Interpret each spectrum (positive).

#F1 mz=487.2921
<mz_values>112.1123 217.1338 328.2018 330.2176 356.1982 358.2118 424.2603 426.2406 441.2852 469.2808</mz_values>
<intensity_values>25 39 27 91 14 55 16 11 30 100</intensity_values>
<assignment>"C7H14N+" "C13H17N2O+" "C19H26N3O2+" "C19H28N3O2+" "C20H26N3O3+" "C20H28N3O3+" "C25H34N3O3+ loss of CH5NO2" "" "C25H37N4O3+ loss of CH2O2" "C26H37N4O4+ loss of H2O"</assignment>
C26H39N4O5+; most likely C26H38N4O5 as [M+H]+. No structure assigned. RT 6.6 min.

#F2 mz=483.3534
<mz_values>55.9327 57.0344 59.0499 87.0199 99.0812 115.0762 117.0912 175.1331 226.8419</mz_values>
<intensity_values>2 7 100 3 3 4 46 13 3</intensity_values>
<assignment>"" "C3H5O+" "C3H7O+" "" "C6H11O+" "C6H11O2+" "C6H13O2+" "C9H19O3+" ""</assignment>
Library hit: PPG (8); C24H50O9; [M+H]+; C(C)(COC(C)COC(C)COC(C)COC(C)COC(C)CO)OCC(C)OCC(C)O. RT 6.6 min.

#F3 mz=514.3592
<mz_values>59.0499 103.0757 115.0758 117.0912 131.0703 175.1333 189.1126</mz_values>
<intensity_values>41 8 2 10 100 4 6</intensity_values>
<assignment>"C3H7O+" "C5H11O2+" "" "C6H13O2+" "C6H11O3+" "C9H19O3+" "C9H17O4+"</assignment>
C24H52NO10+; most likely C24H48O10 as [M+NH4]+. No structure assigned. RT 6.7 min.
Candidates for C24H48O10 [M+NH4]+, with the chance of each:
  16% CC(O)COC(C)COC(C)COC(C)COC(C)COC(C)COC(C)COC(C)C(=O)O (in silico)
  8% CC(O)COC(C)COC(C)COC(C)C(=O)OC(C)COC(C)COC(C)COC(C)CO
  4% CC(O)COC(C)COC(C)COC(C)COC(C)COC(C)COC(C)COCCC(=O)O
  72% none of these

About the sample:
Species: Selaginella kraussiana
Instrument: Orbitrap Fusion
Setting: botanical garden, adult live plants
Material: leaf
Project: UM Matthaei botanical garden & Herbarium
